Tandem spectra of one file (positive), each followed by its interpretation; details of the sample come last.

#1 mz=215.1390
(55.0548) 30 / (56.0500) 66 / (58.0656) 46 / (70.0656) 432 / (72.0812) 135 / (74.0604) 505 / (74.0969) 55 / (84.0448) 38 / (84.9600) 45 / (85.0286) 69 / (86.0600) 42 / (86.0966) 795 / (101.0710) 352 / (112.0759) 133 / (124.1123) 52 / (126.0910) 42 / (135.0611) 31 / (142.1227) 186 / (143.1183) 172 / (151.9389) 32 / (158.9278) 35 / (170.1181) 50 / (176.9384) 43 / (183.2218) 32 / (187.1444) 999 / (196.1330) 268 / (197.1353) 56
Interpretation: Likely formula C10H18N2O3 ([M+H]+, ion C10H19N2O3+). Retention time: 2.6 min.
Assigned peaks: 56.0500 C3H6N+; 58.0656 C3H8N+; 70.0656 C4H8N+; 72.0812 C4H10N+; 74.0604 C3H8NO+; 74.0969 C4H12N+; 85.0286 C4H5O2+; 86.0600 C4H8NO+; 86.0966 C5H12N+; 101.0710 C4H9N2O+; 112.0759 C6H10NO+; 124.1123 C8H14N+ (C2H5NO3 lost); 126.0910 C7H12NO+ (C3H7NO2 lost); 142.1227 C8H16NO+ (C2H3NO2 lost); 143.1183 C7H15N2O+ (C3H4O2 lost); 170.1181 C9H16NO2+ (CH3NO lost); 187.1444 C9H19N2O2+ (CO lost)

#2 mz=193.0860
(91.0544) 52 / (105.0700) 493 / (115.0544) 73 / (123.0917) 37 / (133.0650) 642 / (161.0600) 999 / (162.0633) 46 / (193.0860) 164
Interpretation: Composition C11H13O3+; not identified further. Class: Phenols. Retention time: 2.7 min.
Assigned peaks: 91.0544 C7H7+; 105.0700 C8H9+ (C3H4O3 lost); 115.0544 C9H7+ (C2H6O3 lost); 133.0650 C9H9O+ (C2H4O2 lost); 161.0600 C10H9O2+ (CH4O lost); 193.0860 C11H13O3+ (precursor)

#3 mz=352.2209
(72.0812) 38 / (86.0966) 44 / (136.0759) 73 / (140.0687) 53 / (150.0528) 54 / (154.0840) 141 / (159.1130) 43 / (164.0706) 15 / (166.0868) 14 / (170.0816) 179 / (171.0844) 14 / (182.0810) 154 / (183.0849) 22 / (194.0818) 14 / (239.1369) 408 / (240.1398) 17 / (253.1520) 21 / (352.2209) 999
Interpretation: Likely formula C16H31N3O4 ([M+Na]+, ion C16H31N3NaO4+). Retention time: 2.5 min.
Assigned peaks: 72.0812 C4H10N+; 86.0966 C5H12N+; 136.0759 C8H10NO+; 140.0687 C5H11NNaO2+; 150.0528 C6H9NNaO2+; 154.0840 C6H13NNaO2+; 159.1130 C7H15N2O2+; 170.0816 C8H12NO3+; 182.0810 C9H12NO3+; 239.1369 C10H20N2NaO3+; 253.1520 C11H22N2NaO3+ (C5H9NO lost); 352.2209 C16H31N3NaO4+ (precursor)
Structure candidates for C16H31N3O4 [M+Na]+, most likely first: Val-Val-Leu, CC(C)CC(NC(=O)C(NC(=O)C(N)C(C)C)C(C)C)C(=O)O 5%; Val-Val-Ile, CCC(C)C(NC(=O)C(NC(=O)C(N)C(C)C)C(C)C)C(=O)O 5%; not listed 90%

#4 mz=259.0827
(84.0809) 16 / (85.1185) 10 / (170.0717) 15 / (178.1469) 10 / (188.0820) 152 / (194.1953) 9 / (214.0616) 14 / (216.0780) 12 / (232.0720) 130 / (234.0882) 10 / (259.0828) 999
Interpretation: Likely formula C12H10N4O3 ([M+H]+, ion C12H11N4O3+). Class: Pteridines and derivatives. Retention time: 2.4 min.
Assigned peaks: 170.0717 C10H8N3+ (C2H3NO3 lost); 188.0820 C10H10N3O+ (C2HNO2 lost); 214.0616 C11H8N3O2+ (CH3NO lost); 216.0780 C11H10N3O2+ (HNCO lost); 232.0720 C11H10N3O3+ (HCN lost); 259.0828 C12H11N4O3+ (precursor)
Structure candidates for C12H10N4O3 [M+H]+, most likely first: 8-methoxy-7-methyl-1H-benzo[g]pteridine-2,4-dione, COc1cc2nc3[nH]c(=O)[nH]c(=O)c3nc2cc1C 10%; 11-hydroxylumichrome, Cc1cc2nc3[nH]c(=O)[nH]c(=O)c3nc2cc1CO 7%; not listed 83%

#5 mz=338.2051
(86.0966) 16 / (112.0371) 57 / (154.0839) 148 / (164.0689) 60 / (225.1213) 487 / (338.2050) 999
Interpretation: Likely formula C15H29N3O4 ([M+Na]+, ion C15H29N3NaO4+). Retention time: 2.6 min.
Assigned peaks: 112.0371 C3H7NNaO2+; 154.0839 C6H13NNaO2+; 164.0689 C7H11NNaO2+; 225.1213 C9H18N2NaO3+; 338.2050 C15H29N3NaO4+ (precursor)

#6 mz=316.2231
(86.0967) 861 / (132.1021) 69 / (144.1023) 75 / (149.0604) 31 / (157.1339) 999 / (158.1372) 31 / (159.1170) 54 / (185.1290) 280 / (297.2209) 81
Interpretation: Likely formula C15H29N3O4 ([M+H]+, ion C15H30N3O4+). Retention time: 2.6 min.
Assigned peaks: 86.0967 C5H12N+; 132.1021 C6H14NO2+; 144.1023 C7H14NO2+; 157.1339 C8H17N2O+; 159.1170 C12H15+; 185.1290 C9H17N2O2+
Structure candidates for C15H29N3O4 [M+H]+, most likely first: Ala-Ile-Ile, CCC(C)C(NC(=O)C(NC(=O)C(C)N)C(C)CC)C(=O)O 8%; Ala-Ile-Leu, CCC(C)C(NC(=O)C(C)N)C(=O)NC(CC(C)C)C(=O)O 6%; Ala-Leu-Ile, CCC(C)C(NC(=O)C(CC(C)C)NC(=O)C(C)N)C(=O)O 5%; Ala-Leu-Leu, CC(C)CC(NC(=O)C(CC(C)C)NC(=O)C(C)N)C(=O)O 3%; not listed 78%

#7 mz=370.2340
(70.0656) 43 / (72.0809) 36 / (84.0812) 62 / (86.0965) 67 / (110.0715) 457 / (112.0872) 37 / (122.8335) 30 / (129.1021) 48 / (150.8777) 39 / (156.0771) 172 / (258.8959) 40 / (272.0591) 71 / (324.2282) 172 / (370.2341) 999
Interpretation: Tentative composition C18H32N3O5+. Retention time: 2.6 min.
Assigned peaks: 70.0656 C4H8N+; 72.0809 C4H10N+; 84.0812 C5H10N+; 86.0965 C5H12N+; 110.0715 C5H8N3+; 112.0872 C5H10N3+; 129.1021 C6H13N2O+; 156.0771 C6H10N3O2+; 324.2282 C17H30N3O3+ (CH2O2 lost); 370.2341 C18H32N3O5+ (precursor)

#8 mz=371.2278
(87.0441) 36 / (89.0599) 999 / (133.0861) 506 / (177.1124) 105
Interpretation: Best structure, with high confidence: Octaethylene glycol, OCCOCCOCCOCCOCCOCCOCCOCCO (C16H34O9, [M+H]+). Class: Organooxygen compounds. Retention time: 2.5 min.
Assigned peaks: 89.0599 C4H9O2+; 133.0861 C6H13O3+; 177.1124 C8H17O4+
Structure candidates for C16H34O9 [M+H]+, most likely first: Octaethylene glycol, OCCOCCOCCOCCOCCOCCOCCOCCO 92%; not listed 8%

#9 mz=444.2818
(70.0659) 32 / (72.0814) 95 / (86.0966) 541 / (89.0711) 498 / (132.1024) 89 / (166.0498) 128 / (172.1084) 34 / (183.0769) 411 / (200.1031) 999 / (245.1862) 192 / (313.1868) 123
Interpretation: Likely formula C20H37N5O6 ([M+H]+, ion C20H38N5O6+). Retention time: 2.6 min.
Assigned peaks: 72.0814 C4H10N+; 86.0966 C5H12N+; 89.0711 C3H9N2O+; 132.1024 C6H14NO2+; 166.0498 C8H8NO3+; 183.0769 C8H11N2O3+; 200.1031 C8H14N3O3+; 245.1862 C12H25N2O3+; 313.1868 C14H25N4O4+
Structure candidates for C20H37N5O6 [M+H]+, most likely first: CC(C)CC(NC(=O)C(CC(C)C)NC(=O)C(CCC(N)=O)NC(=O)C(C)N)C(=O)O (in silico) 7%; CCC(C)C(NC(=O)C(CC(C)C)NC(=O)C(CCC(N)=O)NC(=O)C(C)N)C(=O)O (in silico) 3%; not listed 90%

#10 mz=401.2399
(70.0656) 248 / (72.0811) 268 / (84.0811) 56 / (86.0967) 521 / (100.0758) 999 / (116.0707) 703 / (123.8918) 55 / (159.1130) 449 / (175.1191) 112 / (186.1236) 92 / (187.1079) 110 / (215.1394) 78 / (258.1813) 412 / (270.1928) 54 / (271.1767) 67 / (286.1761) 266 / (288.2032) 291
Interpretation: Likely formula C18H32N4O6 ([M+H]+, ion C18H33N4O6+). Class: Carboxylic acids and derivatives. Retention time: 2.3 min.
Assigned peaks: 70.0656 C4H8N+; 72.0811 C4H10N+; 84.0811 C5H10N+; 86.0967 C5H12N+; 100.0758 C5H10NO+; 116.0707 C5H10NO2+; 159.1130 C7H15N2O2+; 175.1191 C6H15N4O2+; 186.1236 C8H16N3O2+; 187.1079 C8H15N2O3+; 215.1394 C10H19N2O3+; 258.1813 C12H24N3O3+; 271.1767 C12H23N4O3+; 286.1761 C13H24N3O4+

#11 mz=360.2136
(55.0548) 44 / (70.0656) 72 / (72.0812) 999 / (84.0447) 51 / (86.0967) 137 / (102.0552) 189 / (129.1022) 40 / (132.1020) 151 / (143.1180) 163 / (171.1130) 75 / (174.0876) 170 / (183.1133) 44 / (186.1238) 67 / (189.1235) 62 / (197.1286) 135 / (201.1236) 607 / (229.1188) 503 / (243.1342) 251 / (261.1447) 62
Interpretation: Likely formula C16H29N3O6 ([M+H]+, ion C16H30N3O6+). Retention time: 2.4 min.
Assigned peaks: 55.0548 C4H7+; 70.0656 C4H8N+; 72.0812 C4H10N+; 84.0447 C4H6NO+; 86.0967 C5H12N+; 102.0552 C4H8NO2+; 129.1022 C6H13N2O+; 132.1020 C6H14NO2+; 143.1180 C7H15N2O+; 171.1130 C8H15N2O2+; 174.0876 C6H12N3O3+; 183.1133 C9H15N2O2+; 186.1238 C8H16N3O2+; 189.1235 C8H17N2O3+; 197.1286 C10H17N2O2+; 201.1236 C9H17N2O3+; 229.1188 C10H17N2O4+; 243.1342 C11H19N2O4+; 261.1447 C11H21N2O5+ (C5H9NO lost)

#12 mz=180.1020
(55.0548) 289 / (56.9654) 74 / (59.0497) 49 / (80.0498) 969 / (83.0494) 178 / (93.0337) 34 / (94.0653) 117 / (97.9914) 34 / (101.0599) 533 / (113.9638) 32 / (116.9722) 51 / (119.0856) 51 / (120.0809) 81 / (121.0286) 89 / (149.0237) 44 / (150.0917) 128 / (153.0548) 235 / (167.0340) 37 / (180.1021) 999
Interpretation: Composition C10H14NO2+; not identified further. Retention time: 2.3 min.
Assigned peaks: 55.0548 C4H7+; 59.0497 C3H7O+; 80.0498 C5H6N+; 83.0494 C5H7O+ (C5H7NO lost); 94.0653 C6H8N+ (C4H6O2 lost); 101.0599 C5H9O2+ (C5H5N lost); 119.0856 C9H11+ (CH3NO2 lost); 120.0809 C8H10N+ (C2H4O2 lost); 121.0286 C7H5O2+ (C3H9N lost); 150.0917 C9H12NO+ (CH2O lost); 180.1021 C10H14NO2+ (precursor)
Structure candidates for C10H14NO2 [M]+, most likely first: carboxybutylpyridinium, O=C(O)CCCC[n+]1ccccc1 29%; not listed 71%

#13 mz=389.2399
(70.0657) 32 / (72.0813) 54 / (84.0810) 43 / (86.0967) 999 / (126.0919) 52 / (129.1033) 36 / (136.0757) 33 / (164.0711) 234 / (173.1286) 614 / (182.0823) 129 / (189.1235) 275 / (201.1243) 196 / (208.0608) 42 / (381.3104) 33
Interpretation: Likely formula C17H32N4O6 ([M+H]+, ion C17H33N4O6+). Class: Polypeptides. Retention time: 2.6 min.
Assigned peaks: 72.0813 C4H10N+; 84.0810 C5H10N+; 86.0967 C5H12N+; 126.0919 C7H12NO+; 164.0711 C9H10NO2+; 173.1286 C8H17N2O2+; 182.0823 C9H12NO3+; 189.1235 C8H17N2O3+; 201.1243 C9H17N2O3+; 208.0608 C10H10NO4+
Structure candidates for C17H32N4O6 [M+H]+, most likely first: CC(C)CC(NC(=O)C(N)CO)C(=O)NC(CC(C)C)C(=O)NCC(=O)O (in silico) 12%; CCC(C)C(NC(=O)C(N)CO)C(=O)NC(CC(C)C)C(=O)NCC(=O)O (in silico) 3%; not listed 85%

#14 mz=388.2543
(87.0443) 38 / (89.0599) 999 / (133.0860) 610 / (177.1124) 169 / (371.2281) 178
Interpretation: Best structure, with high confidence: Octaethylene glycol, OCCOCCOCCOCCOCCOCCOCCOCCO (C16H34O9, [M+NH4]+). Class: Organooxygen compounds. Retention time: 2.5 min.
Assigned peaks: 89.0599 C4H9O2+; 133.0860 C6H13O3+; 177.1124 C8H17O4+; 371.2281 C16H35O9+ (NH3 lost)
Structure candidates for C16H34O9 [M+NH4]+, most likely first: Octaethylene glycol, OCCOCCOCCOCCOCCOCCOCCOCCO 90%; not listed 10%

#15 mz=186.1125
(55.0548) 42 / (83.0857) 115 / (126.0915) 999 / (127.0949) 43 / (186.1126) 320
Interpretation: Composition C9H16NO3+; not identified further. Retention time: 2.7 min.
Assigned peaks: 55.0548 C4H7+; 83.0857 C6H11+; 126.0915 C7H12NO+ (C2H4O2 lost); 186.1126 C9H16NO3+ (precursor)

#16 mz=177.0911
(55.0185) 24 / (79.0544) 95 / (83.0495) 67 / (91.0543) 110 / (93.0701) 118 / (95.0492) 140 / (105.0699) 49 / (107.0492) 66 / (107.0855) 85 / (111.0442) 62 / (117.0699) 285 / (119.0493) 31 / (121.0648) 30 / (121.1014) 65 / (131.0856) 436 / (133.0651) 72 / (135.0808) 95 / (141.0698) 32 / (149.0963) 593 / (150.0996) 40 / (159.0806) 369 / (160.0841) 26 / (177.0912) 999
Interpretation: Composition C11H13O2+; not identified further. Retention time: 2.6 min.
Assigned peaks: 55.0185 C3H3O+; 79.0544 C6H7+ (C5H6O2 lost); 83.0495 C5H7O+ (C6H6O lost); 91.0543 C7H7+ (C4H6O2 lost); 93.0701 C7H9+ (C4H4O2 lost); 95.0492 C6H7O+ (C5H6O lost); 105.0699 C8H9+ (C3H4O2 lost); 107.0492 C7H7O+ (C4H6O lost); 107.0855 C8H11+ (C3H2O2 lost); 111.0442 C6H7O2+ (C5H6 lost); 117.0699 C9H9+ (C2H4O2 lost); 119.0493 C8H7O+ (C3H6O lost); 121.0648 C8H9O+ (C3H4O lost); 121.1014 C9H13+ (C2O2 lost); 131.0856 C10H11+ (CH2O2 lost); 133.0651 C9H9O+ (C2H4O lost); 135.0808 C9H11O+ (C2H2O lost); 141.0698 C11H9+ (2 H2O lost); 149.0963 C10H13O+ (CO lost); 159.0806 C11H11O+ (H2O lost); 177.0912 C11H13O2+ (precursor)

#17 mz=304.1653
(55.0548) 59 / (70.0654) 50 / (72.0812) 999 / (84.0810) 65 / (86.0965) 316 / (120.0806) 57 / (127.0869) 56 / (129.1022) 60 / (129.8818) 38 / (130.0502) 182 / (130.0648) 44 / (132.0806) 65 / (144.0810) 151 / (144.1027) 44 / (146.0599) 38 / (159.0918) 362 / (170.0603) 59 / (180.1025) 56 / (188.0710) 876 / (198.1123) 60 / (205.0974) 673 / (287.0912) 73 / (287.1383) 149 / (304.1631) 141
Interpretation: Tentative: Val-trp (C16H21N3O3, [M+H]+), NC(C(=O)NC(Cc1c[nH]c2ccccc12)C(=O)O)C(C)C, or a close isomer. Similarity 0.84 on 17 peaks. Retention time: 2.3 min.
Assigned peaks: 55.0548 C4H7+; 70.0654 C4H8N+; 72.0812 C4H10N+; 84.0810 C5H10N+; 86.0965 C5H12N+; 120.0806 C8H10N+; 127.0869 C6H11N2O+; 129.1022 C6H13N2O+; 130.0648 C9H8N+; 132.0806 C9H10N+; 144.0810 C10H10N+; 144.1027 C7H14NO2+; 146.0599 C9H8NO+; 159.0918 C10H11N2+; 170.0603 C11H8NO+; 180.1025 C10H14NO2+; 188.0710 C11H10NO2+; 205.0974 C11H13N2O2+ (C5H9NO lost); 287.1383 C16H19N2O3+ (NH3 lost); 304.1631 C16H22N3O3+ (precursor)

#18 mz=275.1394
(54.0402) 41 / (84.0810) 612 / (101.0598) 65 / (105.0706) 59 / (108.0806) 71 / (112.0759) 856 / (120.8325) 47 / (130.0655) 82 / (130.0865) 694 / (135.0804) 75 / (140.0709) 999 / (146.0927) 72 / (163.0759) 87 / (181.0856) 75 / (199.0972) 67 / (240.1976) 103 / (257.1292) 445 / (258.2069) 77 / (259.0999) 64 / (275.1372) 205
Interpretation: Likely formula C15H18N2O3 ([M+H]+, ion C15H19N2O3+). Retention time: 2.5 min.
Assigned peaks: 84.0810 C5H10N+; 101.0598 C5H9O2+; 105.0706 C8H9+; 108.0806 C7H10N+; 112.0759 C6H10NO+; 130.0655 C9H8N+; 130.0865 C6H12NO2+; 135.0804 C9H11O+; 140.0709 C7H10NO2+; 163.0759 C10H11O2+; 181.0856 C10H13O3+ (C5H6N2 lost); 257.1292 C15H17N2O2+ (H2O lost); 275.1372 C15H19N2O3+ (precursor)
Structure candidates for C15H18N2O3 [M+H]+, most likely first: O=C(O)CCCCNCC(=O)c1c[nH]c2ccccc12 (in silico) 10%; not listed 90%

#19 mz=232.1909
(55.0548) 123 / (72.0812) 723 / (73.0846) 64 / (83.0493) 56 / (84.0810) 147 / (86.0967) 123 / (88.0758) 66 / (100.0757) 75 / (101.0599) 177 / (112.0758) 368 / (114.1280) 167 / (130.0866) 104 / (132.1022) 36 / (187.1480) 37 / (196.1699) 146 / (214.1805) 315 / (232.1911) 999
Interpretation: Likely formula C12H25NO3 ([M+H]+, ion C12H26NO3+). Retention time: 2.7 min.
Assigned peaks: 55.0548 C4H7+; 72.0812 C4H10N+; 83.0493 C5H7O+; 84.0810 C5H10N+; 86.0967 C5H12N+; 88.0758 C4H10NO+; 100.0757 C5H10NO+; 101.0599 C5H9O2+; 112.0758 C6H10NO+; 114.1280 C7H16N+; 130.0866 C6H12NO2+; 132.1022 C6H14NO2+; 196.1699 C12H22NO+ (2 H2O lost); 214.1805 C12H24NO2+ (H2O lost); 232.1911 C12H26NO3+ (precursor)

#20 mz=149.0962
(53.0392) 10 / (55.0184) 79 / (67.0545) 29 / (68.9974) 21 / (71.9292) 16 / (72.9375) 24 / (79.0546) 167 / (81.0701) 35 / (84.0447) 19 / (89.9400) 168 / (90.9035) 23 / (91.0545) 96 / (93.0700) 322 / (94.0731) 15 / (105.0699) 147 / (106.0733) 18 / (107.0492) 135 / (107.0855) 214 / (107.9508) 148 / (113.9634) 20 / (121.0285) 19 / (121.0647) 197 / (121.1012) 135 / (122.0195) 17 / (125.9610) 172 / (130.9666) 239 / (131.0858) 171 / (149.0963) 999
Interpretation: Composition C10H13O+; not identified further. Retention time: 2.6 min.
Assigned peaks: 55.0184 C3H3O+ (C7H10 lost); 67.0545 C5H7+ (C5H6O lost); 79.0546 C6H7+ (C4H6O lost); 81.0701 C6H9+ (C4H4O lost); 91.0545 C7H7+ (C3H6O lost); 93.0700 C7H9+ (C3H4O lost); 105.0699 C8H9+ (C2H4O lost); 107.0492 C7H7O+ (C3H6 lost); 107.0855 C8H11+ (C2H2O lost); 121.0647 C8H9O+ (C2H4 lost); 121.1012 C9H13+ (CO lost); 131.0858 C10H11+ (H2O lost); 149.0963 C10H13O+ (precursor)

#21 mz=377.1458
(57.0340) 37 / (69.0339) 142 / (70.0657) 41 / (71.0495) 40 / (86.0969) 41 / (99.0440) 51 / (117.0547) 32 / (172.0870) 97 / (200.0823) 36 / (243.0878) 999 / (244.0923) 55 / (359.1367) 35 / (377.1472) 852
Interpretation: Neutral formula C17H20N4O6 ([M+H]+); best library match Riboflavin, SMILES Cc1cc2nc3c(O)nc(=O)nc-3n(CC(O)C(O)C(O)CO)c2cc1C. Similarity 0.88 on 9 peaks. Retention time: 2.5 min.
Assigned peaks: 57.0340 C3H5O+; 69.0339 C4H5O+; 71.0495 C4H7O+; 99.0440 C5H7O2+; 117.0547 C5H9O3+; 172.0870 C10H10N3+; 200.0823 C11H10N3O+; 243.0878 C12H11N4O2+; 359.1367 C17H19N4O5+ (H2O lost); 377.1472 C17H21N4O6+ (precursor)

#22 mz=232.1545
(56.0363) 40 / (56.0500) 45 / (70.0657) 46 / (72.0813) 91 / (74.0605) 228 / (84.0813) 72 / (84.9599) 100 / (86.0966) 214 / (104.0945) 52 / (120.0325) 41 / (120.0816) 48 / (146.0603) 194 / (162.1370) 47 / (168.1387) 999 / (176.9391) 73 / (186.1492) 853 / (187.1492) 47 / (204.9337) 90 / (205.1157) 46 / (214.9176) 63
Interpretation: Composition C11H22NO4+; not identified further. Class: Carboxylic acids and derivatives. Retention time: 2.4 min.
Assigned peaks: 56.0500 C3H6N+; 70.0657 C4H8N+; 72.0813 C4H10N+; 74.0605 C3H8NO+; 84.0813 C5H10N+; 86.0966 C5H12N+; 120.0816 C8H10N+; 168.1387 C10H18NO+ (CH2O2 + H2O lost); 186.1492 C10H20NO2+ (CH2O2 lost)

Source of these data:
Sample origin: Rattus norvegicus
MS platform: Q Exactive
Preparation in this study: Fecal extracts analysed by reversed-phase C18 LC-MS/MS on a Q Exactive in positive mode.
Sample metadata: material: feces; setting: normal light-dark cycle; treatment: prebiotic diet
Project: ONR Primary - Rat - fecal
Repository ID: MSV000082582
